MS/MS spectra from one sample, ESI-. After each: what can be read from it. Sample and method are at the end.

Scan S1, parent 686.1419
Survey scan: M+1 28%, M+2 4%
mz=78.9588 ab=100 ion=O3P-
mz=96.9692 ab=13 ion=H2O4P-
mz=134.0469 ab=12
mz=158.9250 ab=14
mz=191.0116 ab=5
mz=208.0378 ab=9
mz=260.9923 ab=5
mz=272.9564 ab=17
mz=328.0457 ab=6
mz=339.0784 ab=51
mz=346.0564 ab=22
mz=357.0897 ab=7
mz=408.0102 ab=18
mz=419.0447 ab=26
mz=686.1413 ab=88 ion=C21H34N7O13P2S- (precursor)
What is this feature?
Tentative: 3'-Dephosphocoenzyme A (C21H35N7O13P2S, [M-H]-), CC(C)(COP(=O)(O)OP(=O)(O)OCC1OC(n2cnc3c(N)ncnc32)C(O)C1O)C(O)C(=O)NCCC(=O)NCCS, or a close isomer. Compound class: Nucleosides, nucleotides, and analogues > Purine nucleotides. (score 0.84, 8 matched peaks). Retention 290 s. Collision energy 35.

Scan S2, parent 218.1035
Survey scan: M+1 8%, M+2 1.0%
mz=71.0136 ab=12 ion=C3H3O2-
mz=71.0499 ab=32 ion=C4H7O-
mz=88.0401 ab=100 ion=C3H6NO2-
mz=99.0446 ab=9 ion=C5H7O2-
mz=127.8700 ab=10
mz=146.0819 ab=55 ion=C6H12NO3-
mz=218.1032 ab=12 ion=C9H16NO5- (precursor)
What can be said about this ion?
Putatively pantothenic acid (C9H17NO5, [M-H]-): CC(C)(CO)C(O)C(=O)NCCC(=O)O No standard was run, so an isomer is possible. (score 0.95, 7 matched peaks). Retention 296 s. Collision energy 35.

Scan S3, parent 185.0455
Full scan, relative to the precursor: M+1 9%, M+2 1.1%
mz=95.0500 ab=6 ion=C6H7O-
mz=97.0656 ab=100 ion=C6H9O-
Which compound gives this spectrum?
Likely formula C8H10O5 ([M-H]-, ion C8H9O5-). Retention 297 s. Collision energy 35.
Ranked candidates for C8H10O5 [M-H]-: 0.10 3-(2-hydroxy-4-methyl-5-oxo-2H-furan-3-yl)propanoic acid, CC1=C(CCC(=O)O)C(O)OC1=O; 0.90 something else

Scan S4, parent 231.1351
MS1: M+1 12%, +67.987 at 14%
mz=61.9879 ab=43
mz=76.9653 ab=11
mz=89.9192 ab=12
mz=97.9461 ab=17
mz=129.9358 ab=17
mz=130.0871 ab=100 ion=C6H12NO2-
mz=140.9602 ab=13
mz=143.1186 ab=25 ion=C7H15N2O-
mz=156.9549 ab=26
mz=175.9413 ab=32
mz=184.9501 ab=42
mz=186.9330 ab=15
mz=187.1082 ab=73 ion=C8H15N2O3-
Which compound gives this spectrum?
The ion is C10H19N2O4-. Class: Carboxylic acids and derivatives. Retention 298 s. Collision energy 35.

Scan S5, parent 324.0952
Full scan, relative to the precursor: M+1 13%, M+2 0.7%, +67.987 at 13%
mz=107.0360 ab=5 ion=C4H3N4-
mz=108.0201 ab=7 ion=C4H2N3O-
mz=133.0153 ab=35
mz=134.0357 ab=4 ion=C6H4N3O-
mz=150.0418 ab=100 ion=C5H4N5O-
mz=164.0575 ab=12 ion=C6H6N5O-
mz=192.0524 ab=21 ion=C7H6N5O2-
mz=204.0524 ab=5 ion=C8H6N5O2-
mz=282.0843 ab=10 ion=C10H12N5O5-
mz=324.0947 ab=8 ion=C12H14N5O6- (precursor)
What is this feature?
The ion is C12H14N5O6-. Class: Purine nucleosides. Retention 308 s. Collision energy 35.

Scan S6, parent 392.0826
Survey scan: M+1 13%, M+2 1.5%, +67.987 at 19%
mz=133.0152 ab=14
mz=134.0356 ab=7 ion=C6H4N3O-
mz=150.0418 ab=100 ion=C5H4N5O-
mz=164.0575 ab=23 ion=C6H6N5O-
mz=192.0526 ab=30 ion=C7H6N5O2-
mz=204.0528 ab=9 ion=C8H6N5O2-
mz=264.0740 ab=5 ion=C10H10N5O4-
mz=282.0844 ab=18 ion=C10H12N5O5-
mz=324.0947 ab=70 ion=C12H14N5O6-
Best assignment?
The ion is C13H15N5NaO8-. Another ion of the same compound would help confirm this. Retention 310 s. Collision energy 35.

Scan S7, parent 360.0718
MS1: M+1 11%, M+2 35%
mz=63.9733 ab=9
mz=133.0151 ab=20
mz=150.0418 ab=100 ion=C5H4N5O-
mz=164.0572 ab=14 ion=C6H6N5O-
mz=192.0526 ab=29 ion=C7H6N5O2-
mz=282.0842 ab=12 ion=C10H12N5O5-
mz=324.0952 ab=74 ion=C12H14N5O6-
What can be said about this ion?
Likely formula C12H15N5O6 ([M+Cl]-, ion C12H15ClN5O6-). Class: Purine nucleosides. Retention 310 s. Collision energy 35.
Ranked candidates for C12H15N5O6 [M+Cl]-: 0.18 CC(=O)OCC1OC(n2cnc3c(=O)[nH]c(N)nc32)C(O)C1O; 0.06 CC(=O)Nc1nc2c(ncn2C2OC(CO)C(O)C2O)c(=O)[nH]1; 0.76 something else

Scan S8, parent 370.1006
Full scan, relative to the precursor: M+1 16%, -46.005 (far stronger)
mz=133.0153 ab=22
mz=150.0418 ab=100 ion=C5H4N5O-
mz=164.0575 ab=13 ion=C6H6N5O-
mz=192.0524 ab=28 ion=C7H6N5O2-
mz=204.0522 ab=5 ion=C8H6N5O2-
mz=264.0737 ab=4 ion=C10H10N5O4-
mz=282.0842 ab=14 ion=C10H12N5O5-
mz=324.0948 ab=51 ion=C12H14N5O6-
What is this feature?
The ion is C13H16N5O8-. Class: Purine nucleosides. Retention 310 s. Collision energy 35.

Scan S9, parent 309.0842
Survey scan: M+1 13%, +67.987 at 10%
mz=92.0252 ab=7 ion=C4H2N3-
mz=106.0409 ab=5 ion=C5H4N3-
mz=134.0229 ab=7
mz=135.0309 ab=100 ion=C5H3N4O-
mz=149.0465 ab=61 ion=C6H5N4O-
mz=177.0415 ab=84 ion=C7H5N4O2-
mz=231.0520 ab=6 ion=C10H7N4O3-
mz=267.0735 ab=10 ion=C10H11N4O5-
mz=309.0838 ab=9 ion=C12H13N4O6- (precursor)
What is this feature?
The ion is C12H13N4O6-. Retention 312 s. Collision energy 35.

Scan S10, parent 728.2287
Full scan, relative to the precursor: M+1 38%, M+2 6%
mz=102.0556 ab=11 ion=C4H8NO2-
mz=128.0350 ab=100 ion=C5H6NO3-
mz=133.0517 ab=5 ion=C6H5N4-
mz=146.0456 ab=38 ion=C5H8NO4-
mz=164.0350 ab=20 ion=C8H6NO3-
mz=176.0575 ab=33 ion=C7H6N5O-
mz=195.0772 ab=7 ion=C9H11N2O3-
mz=213.0665 ab=6 ion=C12H9N2O2-
mz=213.0881 ab=5 ion=C9H13N2O4-
mz=231.0774 ab=8 ion=C12H11N2O3-
mz=239.0668 ab=14 ion=C10H11N2O5-
mz=257.0779 ab=10
mz=275.0673 ab=31
mz=275.0866 ab=6
mz=452.1331 ab=14
mz=599.1819 ab=5
mz=710.2145 ab=5 ion=C30H32N9O12-
mz=728.2275 ab=56 ion=C30H34N9O13- (precursor)
What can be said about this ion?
Likely formula C30H35N9O13 ([M-H]-, ion C30H34N9O13-). Retention 317 s. Collision energy 35.

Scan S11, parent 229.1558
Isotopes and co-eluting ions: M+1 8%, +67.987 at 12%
mz=87.0590 ab=9
mz=123.8856 ab=9
mz=130.0871 ab=52 ion=C6H12NO2-
mz=154.9595 ab=11
mz=182.9540 ab=9
mz=185.1655 ab=35 ion=C10H21N2O-
mz=229.1557 ab=100 ion=C11H21N2O3- (precursor)
What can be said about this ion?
Likely formula C11H22N2O3 ([M-H]-, ion C11H21N2O3-). Class: Carboxylic acids and derivatives. Retention 351 s. Collision energy 35.
Ranked candidates for C11H22N2O3 [M-H]-: 0.12 Valylleucine, CC(C)CC(NC(=O)C(N)C(C)C)C(=O)O; 0.07 ValylIsoleucine, CCC(C)C(NC(=O)C(N)C(C)C)C(=O)O; 0.81 something else

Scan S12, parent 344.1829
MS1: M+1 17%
mz=50.9502 ab=16
mz=52.0722 ab=16
mz=61.9880 ab=35
mz=67.0127 ab=19
mz=68.9690 ab=17
mz=84.0699 ab=18
mz=116.0713 ab=76 ion=C5H10NO2-
mz=128.0347 ab=38 ion=C5H6NO3-
mz=160.9042 ab=18
mz=165.1029 ab=18 ion=C9H13N2O-
mz=171.1500 ab=36 ion=C9H19N2O-
mz=183.1134 ab=24 ion=C9H15N2O2-
mz=197.2289 ab=17
mz=209.0930 ab=67 ion=C10H13N2O3-
mz=215.1399 ab=48 ion=C10H19N2O3-
mz=326.1729 ab=22
mz=344.1816 ab=100 ion=C15H26N3O6- (precursor)
Which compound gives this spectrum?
The ion is C15H26N3O6-. Retention 369 s. Collision energy 35.

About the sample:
Organism or sample type: Vibrio cholerae
Mass spectrometer: Thermo Fusion Orbitrap
Material: bacterial cells
Strain: N16961 background
Method: rp neg
Sample: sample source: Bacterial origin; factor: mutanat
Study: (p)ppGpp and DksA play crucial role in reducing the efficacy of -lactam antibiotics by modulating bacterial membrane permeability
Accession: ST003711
